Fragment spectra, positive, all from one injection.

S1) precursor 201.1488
[71.0494, 566] <C4H7O+>
[73.0650, 424] <C4H9O+>
[81.0700, 217] <C6H9+>
[85.0649, 175] <C5H9O+>
[93.0698, 309] <C7H9+>
[95.0855, 578] <C7H11+>
[97.0648, 999] <C6H9O+>
[99.0441, 185] <C5H7O2+>
[99.0804, 615] <C6H11O+>
[107.0856, 170] <C8H11+ (loss of C3H10O3)>
[128.1435, 182]
[131.9745, 531]
[137.1328, 170] <C10H17+ (loss of CH2O2 + H2O)>
[183.1383, 405] <C11H19O2+ (loss of H2O)>
Call: The ion is C11H21O3+. Elutes at 2.2 min.

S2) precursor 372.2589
[89.0597, 999] <C4H9O2+>
[90.9768, 183]
[91.8884, 122]
[129.0819, 55]
[132.0267, 54]
[133.0861, 653] <C6H13O3+>
[145.0861, 96] <C7H13O3+>
[177.1121, 130] <C8H17O4+>
[183.9575, 60]
[253.1196, 56]
[257.1632, 59]
[289.2093, 56]
[327.2016, 345] <C14H31O8+ (loss of C2H7N)>
[355.4397, 55]
Call: Ion C16H38NO8+, likely [M+NH4]+ of C16H34O8; structure open. Elutes at 2.2 min.
Structure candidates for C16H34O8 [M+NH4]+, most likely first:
0.19 CCOCCOCCOCCOCCOCCOCCOCCO
0.09 CC(C)(C)OOCCOCCOCCOCCOCCOCCO (in silico)
0.72 none of these

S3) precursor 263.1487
[81.0700, 350] <C6H9+>
[99.0441, 389] <C5H7O2+>
[107.0857, 431] <C8H11+>
[109.0649, 674] <C7H9O+>
[121.1013, 619] <C9H13+>
[127.0756, 912] <C7H11O2+>
[153.0909, 432] <C9H13O2+>
[163.1117, 875] <C11H15O+>
[167.1069, 812] <C10H15O2+ (loss of C2H8O4)>
[181.1224, 999] <C11H17O2+ (loss of CH6O4)>
[183.1019, 343] <C10H15O3+ (loss of C2H8O3)>
[191.1071, 509] <C12H15O2+ (loss of H8O4)>
[209.1173, 347] <C12H17O3+ (loss of 3 H2O)>
[227.1274, 484] <C12H19O4+ (loss of 2 H2O)>
Call: Ion C12H23O6+, likely [M+H]+ of C12H22O6; structure open. Elutes at 2.5 min.

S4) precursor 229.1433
[71.0494, 110] <C4H7O+>
[93.0699, 72] <C7H9+>
[95.0491, 620] <C6H7O+>
[95.0855, 64] <C7H11+>
[96.0524, 60]
[99.0441, 999] <C5H7O2+>
[109.0649, 239] <C7H9O+>
[133.1014, 89] <C10H13+ (loss of C2H8O4)>
[135.0806, 268] <C9H11O+ (loss of C3H10O3)>
[151.1118, 147] <C10H15O+ (loss of C2H6O3)>
[153.0910, 346] <C9H13O2+ (loss of C3H8O2)>
[169.1223, 281] <C10H17O2+ (loss of C2H4O2)>
[193.1227, 65] <C12H17O2+ (loss of 2 H2O)>
[211.1331, 82] <C12H19O3+ (loss of H2O)>
Call: Ion C12H21O4+, likely [M+H]+ of C12H20O4; structure open. Elutes at 2.2 min.

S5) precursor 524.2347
[69.0337, 52] <C4H5O+>
[87.0440, 47] <C4H7O2+>
[97.0284, 71] <C5H5O2+>
[115.0390, 83] <C5H7O3+>
[153.0546, 136] <C8H9O3+>
[167.0702, 58] <C9H11O3+>
[185.0810, 999] <C9H13O4+>
[186.0843, 109]
[194.0577, 81]
[197.0814, 66] <C10H13O4+>
[209.0809, 189] <C11H13O4+>
[227.0912, 138] <C11H15O5+>
[263.0913, 49] <C14H15O5+>
[281.1017, 100] <C14H17O6+>
Call: Ion C22H38NO13+, likely [M+NH4]+ of C22H34O13; structure open. Class: Organooxygen compounds. Elutes at 2.2 min.

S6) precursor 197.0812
[73.0286, 251] <C3H5O2+>
[95.0491, 100] <C6H7O+>
[99.0441, 35]
[125.0599, 296] <C7H9O2+ (loss of C3H4O2)>
[135.0805, 55] <C9H11O+ (loss of CH2O3)>
[151.0391, 999] <C8H7O3+ (loss of C2H6O)>
[151.0754, 52] <C9H11O2+ (loss of CH2O2)>
[152.0424, 77]
[153.0910, 33]
[163.0753, 55]
[179.0704, 333] <C10H11O3+ (loss of H2O)>
[180.0739, 34]
[181.0861, 88]
[197.0812, 132] <C10H13O4+ precursor>
Call: Ion C10H13O4+, likely [M+H]+ of C10H12O4; structure open. Elutes at 2.1 min.
Structure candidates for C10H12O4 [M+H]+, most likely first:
0.12 beta-Hydroxypropiovanillone, COc1cc(C(=O)CCO)ccc1O
0.88 none of these

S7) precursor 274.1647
[99.0441, 91] <C5H7O2+>
[105.0700, 73] <C8H9+>
[133.0651, 579] <C9H9O+>
[137.0601, 999] <C8H9O2+>
[138.0636, 65]
[153.0910, 58] <C9H13O2+>
[165.0912, 439] <C10H13O2+>
[181.0863, 71] <C10H13O3+ (loss of C3H11NO2)>
[183.1019, 170] <C10H15O3+ (loss of C3H9NO2)>
[221.1175, 69] <C13H17O3+ (loss of 2 H2O + NH3)>
[223.1329, 79]
[239.1275, 84] <C13H19O4+ (loss of H2O + NH3)>
[241.1438, 100]
[257.1381, 182] <C13H21O5+ (loss of NH3)>
Call: The ion is C13H24NO5+. Elutes at 2.4 min.

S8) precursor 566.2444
[71.0495, 88] <C4H7O+>
[113.0597, 70] <C6H9O2+>
[119.0493, 42] <C8H7O+>
[127.0756, 182] <C7H11O2+>
[131.0704, 55] <C6H11O3+>
[137.0601, 370] <C8H9O2+>
[138.0634, 32]
[145.0862, 999] <C7H13O3+>
[146.0898, 81]
[147.0443, 249] <C9H7O2+>
[179.0705, 285] <C10H11O3+>
[191.0915, 36]
[197.0813, 42] <C10H13O4+>
Call: Ion C24H40NO14+, likely [M+NH4]+ of C24H36O14; structure open. Elutes at 2.5 min.

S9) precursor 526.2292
[211.0755, 999] <C14H11O2+>
[212.0787, 158]
[225.0906, 138] <C15H13O2+>
[251.1063, 121] <C17H15O2+>
[253.0857, 226] <C16H13O3+>
[254.0897, 71]
[257.0963, 73] <C19H13O+>
[269.1169, 100] <C17H17O3+>
[275.1063, 210] <C19H15O2+>
[276.1103, 66]
[293.1174, 166]
[311.1274, 381]
[312.1312, 87]
[347.1490, 44] <C19H23O6+>
Call: Ion C25H36NO11+, likely [M+NH4]+ of C25H32O11; structure open. Elutes at 2.3 min.

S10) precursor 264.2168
[71.0494, 159] <C4H7O+>
[73.0650, 173] <C4H9O+>
[93.0699, 160] <C7H9+>
[95.0855, 59] <C7H11+>
[97.0648, 121] <C6H9O+>
[99.0806, 66] <C6H11O+>
[137.1326, 81] <C10H17+>
[147.1173, 68] <C11H15+>
[165.1273, 101] <C11H17O+ (loss of C2H13NO3)>
[183.1382, 999] <C11H19O2+ (loss of C2H11NO2)>
[184.1415, 165]
[201.1488, 743] <C11H21O3+ (loss of C2H9NO)>
[202.1522, 130]
[219.1590, 109] <C11H23O4+ (loss of C2H7N)>
Call: The ion is C13H30NO4+. Elutes at 2.2 min.

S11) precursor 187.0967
[79.0544, 162] <C6H7+>
[81.0700, 291] <C6H9+>
[95.0855, 396] <C7H11+ (loss of C2H4O4)>
[105.0700, 141] <C8H9+ (loss of CH6O4)>
[107.0856, 73] <C8H11+ (loss of CH4O4)>
[111.0806, 49] <C7H11O+ (loss of C2H4O3)>
[123.0806, 999] <C8H11O+ (loss of CH2O2 + H2O)>
[124.0840, 109]
[125.0963, 88] <C8H13O+ (loss of CH2O3)>
[141.0912, 178] <C8H13O2+ (loss of CH2O2)>
[151.0755, 196] <C9H11O2+ (loss of 2 H2O)>
[153.0911, 121]
[169.0861, 71] <C9H13O3+ (loss of H2O)>
[187.0969, 70] <C9H15O4+ precursor>
Call: The ion is C9H15O4+. Elutes at 2.4 min.

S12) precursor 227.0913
[73.0287, 397] <C3H5O2+>
[90.9767, 140]
[95.0491, 215] <C6H7O+>
[99.0441, 265] <C5H7O2+>
[109.0649, 92] <C7H9O+>
[123.0443, 118] <C7H7O2+>
[140.0471, 532] <C7H8O3+•>
[155.0704, 920] <C8H11O3+ (loss of C3H4O2)>
[156.0737, 77]
[169.1223, 89]
[181.0497, 999] <C9H9O4+ (loss of C2H6O)>
[182.0532, 97]
[209.0811, 229] <C11H13O4+ (loss of H2O)>
[227.0913, 180] <C11H15O5+ precursor>
Call: Ion C11H15O5+, likely [M+H]+ of C11H14O5; structure open. Class: Organooxygen compounds. Elutes at 2.3 min.
Structure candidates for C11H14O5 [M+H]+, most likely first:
0.44 COc1cc(C(=O)CCO)cc(OC)c1O
0.03 COc1cc(C(=O)CCO)cc(CO)c1O
0.53 none of these

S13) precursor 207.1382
[71.0494, 122] <C4H7O+>
[84.9597, 204]
[93.0699, 96] <C7H9+>
[107.0855, 181] <C8H11+>
[109.0649, 86] <C7H9O+ (loss of C6H10O)>
[119.0857, 147] <C9H11+ (loss of C4H8O2)>
[121.1014, 95] <C9H13+ (loss of C4H6O2)>
[123.0805, 189] <C8H11O+ (loss of C5H8O)>
[125.9867, 80]
[133.1014, 129] <C10H13+ (loss of C3H6O2)>
[149.0962, 999] <C10H13O+ (loss of C3H6O)>
[150.0995, 122]
[151.1117, 93] <C10H15O+ (loss of C3H4O)>
[207.1382, 548] <C13H19O2+ precursor>
Call: The ion is C13H19O2+. Elutes at 2.4 min.

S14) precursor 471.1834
[95.0102, 52] <C3H4NaO2+>
[112.0131, 36]
[113.0210, 78] <C3H6NaO3+>
[185.0420, 115] <C6H10NaO5+>
[189.0523, 31] <C9H10NaO3+>
[201.0371, 40] <C6H10NaO6+>
[203.0530, 35] <C6H12NaO6+>
[219.0627, 52] <C10H12NaO4+>
[234.0862, 489] <C11H15NaO4+•>
[235.0901, 64]
[259.0787, 141] <C9H16NaO7+>
[277.1047, 56] <C13H18NaO5+>
[441.1730, 42] <C19H30NaO10+ (loss of CH2O)>
[471.1832, 999] <C20H32NaO11+ precursor>
Call: Ion C20H32NaO11+, likely [M+Na]+ of C20H32O11; structure open. Elutes at 2.4 min.
Structure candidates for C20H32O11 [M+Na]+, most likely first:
0.19 COc1cc(CCCO)cc(OC)c1OC(CO)COC1OC(CO)C(O)C(O)C1O (in silico)
0.13 COc1cc(OC(CO)COC2OC(CO)C(O)C(O)C2O)c(OC)cc1CCCO
0.68 none of these

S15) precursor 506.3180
[57.0340, 39]
[59.0496, 35]
[73.0649, 36]
[87.0442, 154] <C4H7O2+>
[89.0597, 999] <C4H9O2+>
[90.0630, 33]
[101.0600, 137] <C5H9O2+>
[127.0390, 44] <C6H7O3+>
[133.0861, 775] <C6H13O3+>
[134.0896, 74]
[145.0859, 152] <C7H13O3+>
[177.1124, 73] <C8H17O4+>
[195.1230, 35]
[239.1488, 44] <C10H23O6+>
Call: Ion C21H48NO12+, likely [M+NH4]+ of C21H44O12; structure open. Elutes at 2.5 min.
Structure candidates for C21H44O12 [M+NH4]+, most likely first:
0.06 OCCOCCOCCOCCOCCOCC(O)COCCOCCOCCOCCO (in silico)
0.06 OCCOCCOCCOCCOCCOCCOCC(O)COCCOCCOCCO (in silico)
0.88 none of these

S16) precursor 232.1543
[97.0285, 285] <C5H5O2+>
[109.1014, 300] <C8H13+>
[111.0806, 202] <C7H11O+>
[115.0391, 223] <C5H7O3+>
[119.0858, 237] <C9H11+>
[133.1014, 999] <C10H13+ (loss of CH9NO4)>
[137.0964, 177] <C9H13O+ (loss of C2H9NO3)>
[139.0758, 226] <C8H11O2+ (loss of C3H11NO2)>
[151.1120, 172] <C10H15O+ (loss of CH7NO3)>
[161.0961, 127] <C11H13O+ (loss of H9NO3)>
[179.1068, 756] <C11H15O2+ (loss of 2 H2O + NH3)>
[180.1102, 103]
[197.1176, 360] <C11H17O3+ (loss of H2O + NH3)>
[215.1279, 128] <C11H19O4+ (loss of NH3)>
Call: The ion is C11H22NO4+. Elutes at 2.3 min.

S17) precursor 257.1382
[95.0491, 176] <C6H7O+>
[97.0649, 223] <C6H9O+>
[99.0440, 216] <C5H7O2+>
[105.0699, 192] <C8H9+>
[111.0804, 360] <C7H11O+>
[127.0756, 123] <C7H11O2+>
[133.0651, 736] <C9H9O+>
[137.0600, 999] <C8H9O2+>
[153.0910, 147] <C9H13O2+>
[163.1118, 126] <C11H15O+ (loss of C2H6O4)>
[165.0911, 370] <C10H13O2+ (loss of C3H8O3)>
[177.0909, 110] <C11H13O2+ (loss of C2H8O3)>
[205.1225, 126]
[223.1327, 164]
Call: Ion C13H21O5+, likely [M+H]+ of C13H20O5; structure open. Elutes at 2.4 min.
Structure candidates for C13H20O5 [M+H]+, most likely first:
0.18 2-[4-(3-Hydroxypropyl)-2-methoxyphenoxy]-1,3-propanediol, COc1cc(CCCO)ccc1OC(CO)CO
0.82 none of these

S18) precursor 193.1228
[57.0340, 59] <C3H5O+>
[58.0656, 42]
[59.0496, 999] <C3H7O+>
[69.0702, 39]
[89.0597, 50]
[93.0699, 47] <C7H9+>
[105.0700, 54] <C8H9+ (loss of C4H8O2)>
[107.0857, 58] <C8H11+ (loss of C4H6O2)>
[133.1015, 57] <C10H13+ (loss of C2H4O2)>
[135.0443, 144] <C8H7O2+ (loss of C4H10)>
[135.0806, 295] <C9H11O+ (loss of C3H6O)>
[139.1121, 40]
[149.0598, 63] <C9H9O2+ (loss of C3H8)>
[170.9731, 66]
Call: The ion is C12H17O2+. Elutes at 2.2 min.
Structure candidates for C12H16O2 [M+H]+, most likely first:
0.18 4-Methyl-2-(1-phenylethyl)-1,3-dioxolane, CC1COC(C(C)c2ccccc2)O1
0.82 none of these

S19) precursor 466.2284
[107.0491, 104] <C7H7O+>
[135.0806, 93] <C9H11O+>
[163.0753, 454] <C10H11O2+>
[164.0788, 54]
[167.0703, 734] <C9H11O3+>
[168.0732, 50]
[193.0865, 33]
[195.1019, 417] <C11H15O3+>
[196.1054, 33]
[211.0967, 97] <C11H15O4+>
[213.1123, 999] <C11H17O4+>
[214.1155, 142]
[287.1487, 425] <C14H23O6+>
[288.1520, 63]
Call: Ion C20H36NO11+, likely [M+NH4]+ of C20H32O11; structure open. Elutes at 2.4 min.
Structure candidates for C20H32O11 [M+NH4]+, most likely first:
0.14 COc1cc(CCCO)cc(OC)c1OC(CO)COC1OC(CO)C(O)C(O)C1O (in silico)
0.06 COc1cc(OC(CO)COC2OC(CO)C(O)C(O)C2O)c(OC)cc1CCCO
0.80 none of these

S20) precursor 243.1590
[71.0494, 282] <C4H7O+>
[95.0491, 339] <C6H7O+>
[99.0441, 748] <C5H7O2+>
[101.0598, 341] <C5H9O2+>
[107.0855, 375] <C8H11+>
[109.0649, 591] <C7H9O+>
[123.0806, 408] <C8H11O+>
[125.0963, 440] <C8H13O+>
[139.0756, 348] <C8H11O2+>
[143.1068, 294] <C8H15O2+>
[149.0962, 970] <C10H13O+ (loss of C3H10O3)>
[167.1066, 322] <C10H15O2+ (loss of C3H8O2)>
[207.1380, 999] <C13H19O2+ (loss of 2 H2O)>
[225.1484, 250] <C13H21O3+ (loss of H2O)>
Call: The ion is C13H23O4+. Elutes at 2.5 min.

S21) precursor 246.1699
[86.0965, 185]
[93.0699, 120] <C7H9+>
[95.0491, 999] <C6H7O+>
[99.0440, 823] <C5H7O2+>
[109.0649, 297] <C7H9O+>
[133.1014, 187] <C10H13+>
[135.0806, 379] <C9H11O+>
[151.1119, 287] <C10H15O+ (loss of C2H9NO3)>
[153.0911, 934] <C9H13O2+ (loss of C3H11NO2)>
[169.1224, 398] <C10H17O2+ (loss of C2H7NO2)>
[175.1119, 130] <C12H15O+ (loss of H9NO3)>
[193.1227, 270] <C12H17O2+ (loss of 2 H2O + NH3)>
[211.1329, 541] <C12H19O3+ (loss of H2O + NH3)>
[224.9272, 112]
Call: Ion C12H24NO4+, likely [M+NH4]+ of C12H20O4; structure open. Elutes at 2.1 min.

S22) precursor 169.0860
[81.0700, 334] <C6H9+ (loss of C3H4O3)>
[95.0855, 628] <C7H11+ (loss of C2H2O3)>
[99.0441, 196] <C5H7O2+ (loss of C4H6O)>
[100.1121, 383]
[107.0856, 209] <C8H11+ (loss of CH2O3)>
[109.0649, 420] <C7H9O+ (loss of C2H4O2)>
[111.0441, 431] <C6H7O2+ (loss of C3H6O)>
[123.0806, 999] <C8H11O+ (loss of CH2O2)>
[125.0599, 215] <C7H9O2+ (loss of C2H4O)>
[128.0195, 279]
[141.0549, 479] <C7H9O3+ (loss of C2H4)>
[141.0912, 281] <C8H13O2+ (loss of CO)>
[151.0755, 410] <C9H11O2+ (loss of H2O)>
[169.0859, 329] <C9H13O3+ precursor>
Call: The ion is C9H13O3+. Elutes at 2.1 min.

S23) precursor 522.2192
[81.0336, 71] <C5H5O+>
[85.0285, 603] <C4H5O2+>
[97.0285, 190] <C5H5O2+>
[99.0441, 113] <C5H7O2+>
[103.0390, 680] <C4H7O3+>
[109.0285, 93] <C6H5O2+>
[127.0391, 999] <C6H7O3+>
[145.0497, 499] <C6H9O4+>
[163.0601, 238] <C6H11O5+>
[181.0861, 457] <C10H13O3+>
[199.0968, 263] <C10H15O4+>
[265.1071, 129] <C14H17O5+>
[289.1068, 106]
[307.1177, 97]
Call: Ion C22H36NO13+, likely [M+NH4]+ of C22H32O13; structure open. Elutes at 2.3 min.

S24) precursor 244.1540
[86.0965, 300] <C5H12N+>
[95.0491, 754] <C6H7O+>
[95.0855, 177] <C7H11+>
[99.0441, 999] <C5H7O2+>
[109.0649, 542] <C7H9O+>
[133.1014, 209] <C10H13+>
[135.0806, 560] <C9H11O+>
[151.0751, 139] <C9H11O2+ (loss of C3H11NO2)>
[151.1117, 381] <C10H15O+ (loss of C2H7NO3)>
[153.0910, 746] <C9H13O2+ (loss of C3H9NO2)>
[169.1223, 499] <C10H17O2+ (loss of C2H5NO2)>
[175.1118, 243]
[193.1228, 443]
[211.1330, 737]
Call: The ion is C12H22NO4+. Elutes at 2.2 min.

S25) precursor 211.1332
[81.0700, 260] <C6H9+>
[83.0856, 477] <C6H11+>
[93.0699, 406] <C7H9+>
[95.0491, 355] <C6H7O+>
[99.0441, 999] <C5H7O2+>
[107.0855, 348] <C8H11+>
[109.0649, 548] <C7H9O+>
[119.0856, 269] <C9H11+ (loss of C3H8O3)>
[133.1016, 400] <C10H13+ (loss of C2H6O3)>
[135.0806, 419] <C9H11O+ (loss of C3H8O2)>
[151.1117, 282] <C10H15O+ (loss of C2H4O2)>
[153.0912, 949] <C9H13O2+ (loss of C3H6O)>
[167.0706, 311] <C9H11O3+ (loss of C3H8)>
[211.1312, 346] <C12H19O3+ precursor>
Call: Ion C12H19O3+, likely [M+H]+ of C12H18O3; structure open. Elutes at 2.4 min.

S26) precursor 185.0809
[81.0700, 105] <C6H9+>
[84.9597, 192]
[95.0855, 151] <C7H11+ (loss of C2H2O4)>
[109.0649, 108] <C7H9O+ (loss of C2H4O3)>
[114.9564, 119]
[117.9798, 148]
[123.0805, 514] <C8H11O+ (loss of CH2O3)>
[125.0599, 401] <C7H9O2+ (loss of C2H4O2)>
[151.0754, 254]
[153.0547, 999] <C8H9O3+ (loss of CH4O)>
[154.0629, 273] <C8H10O3+•>
[163.9400, 77]
[169.0858, 90]
[185.0811, 327] <C9H13O4+ precursor>
Call: The ion is C9H13O4+. May be an in-source fragment. Elutes at 2.2 min.

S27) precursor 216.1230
[93.0699, 55] <C7H9+>
[95.0491, 129] <C6H7O+>
[97.0649, 57] <C6H9O+>
[99.0441, 100] <C5H7O2+>
[111.0805, 85] <C7H11O+>
[135.0806, 103] <C9H11O+ (loss of CH7NO3)>
[139.0756, 123] <C8H11O2+ (loss of C2H7NO2)>
[143.0705, 55] <C7H11O3+ (loss of C3H7NO)>
[153.0911, 71] <C9H13O2+ (loss of CH5NO2)>
[163.0752, 143] <C10H11O2+ (loss of 2 H2O + NH3)>
[181.0861, 999] <C10H13O3+ (loss of H2O + NH3)>
[182.0896, 125]
[183.1018, 91]
[199.0969, 204] <C10H15O4+ (loss of NH3)>
Call: Ion C10H18NO4+, likely [M+NH4]+ of C10H14O4; structure open. Elutes at 2.1 min.
Structure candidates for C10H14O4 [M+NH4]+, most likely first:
0.15 1-(2-methyl-5-oxooxolan-2-yl)pentane-1,4-dione, CC(=O)CCC(=O)C1(C)CCC(=O)O1
0.03 5-methyl-5-[(5-oxooxolan-2-yl)methyl]oxolan-2-one, CC1(CC2CCC(=O)O2)CCC(=O)O1
0.82 none of these

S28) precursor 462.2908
[57.0340, 131] <C3H5O+>
[85.0285, 137] <C4H5O2+>
[87.0441, 106] <C4H7O2+>
[89.0597, 999] <C4H9O2+>
[101.0597, 184] <C5H9O2+>
[103.0390, 236] <C4H7O3+>
[127.0391, 312] <C6H7O3+>
[133.0862, 793] <C6H13O3+>
[134.0897, 111]
[145.0496, 179] <C6H9O4+>
[145.0862, 219] <C7H13O3+>
[161.0596, 77] <C10H9O2+>
[163.0602, 84] <C6H11O5+>
[193.0864, 108] <C11H13O3+>
Call: Ion C19H44NO11+, likely [M+NH4]+ of C19H40O11; structure open. Elutes at 2.4 min.
Structure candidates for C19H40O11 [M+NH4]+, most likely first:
0.06 OCCOCCOCCOCCOCC(O)COCCOCCOCCOCCO (in silico)
0.05 OCCOCCOCCOCCOCCOCC(O)COCCOCCOCCO (in silico)
0.89 none of these

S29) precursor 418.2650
[57.0340, 78] <C3H5O+>
[87.0442, 107] <C4H7O2+>
[89.0597, 999] <C4H9O2+>
[90.9765, 66]
[91.8885, 126]
[101.0597, 519] <C5H9O2+>
[133.0861, 690] <C6H13O3+>
[137.0593, 80] <C8H9O2+>
[145.0859, 351] <C7H13O3+>
[150.0720, 68]
[245.0928, 94]
[340.9935, 77]
[351.1412, 104]
[371.7876, 95]
Call: Ion C17H40NO10+, likely [M+NH4]+ of C17H36O10; structure open. Elutes at 2.2 min.
Structure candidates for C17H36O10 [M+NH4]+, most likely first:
0.14 OCCOCCOCCOCCOCC(O)COCCOCCOCCO (in silico)
0.86 none of these

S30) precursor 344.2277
[85.0285, 37]
[89.0597, 999] <C4H9O2+ (piece *CCOCCO)>
[90.0630, 48]
[107.0492, 138] <C7H7O+>
[133.0861, 622] <C6H13O3+ (piece *CCOCCOCCO)>
[134.0894, 45]
[149.0962, 71] <C10H13O+>
[177.1122, 112] <C8H17O4+ (piece *CCOCCOCCOCCO)>
[327.2011, 240] <C14H31O8+ (loss of NH3)>
[328.2044, 40]
Call: [M+NH4]+ of C14H30O8: heptaethylene glycol, OCCOCCOCCOCCOCCOCCOCCO. Elutes at 2.2 min.
Structure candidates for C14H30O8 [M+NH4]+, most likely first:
0.95 heptaethylene glycol, OCCOCCOCCOCCOCCOCCOCCO
0.05 none of these

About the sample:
Organism or sample type: Homo sapiens
Acquired on: Q Exactive
Preparation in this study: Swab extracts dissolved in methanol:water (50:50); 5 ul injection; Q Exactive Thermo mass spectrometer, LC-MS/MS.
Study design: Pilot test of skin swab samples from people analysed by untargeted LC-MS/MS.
Method: Q Exactive, LC-MS/MS
Material: skin swab
Extract: methanol:water (50:50)
Dataset: CMI Loreal pilot swab samples test
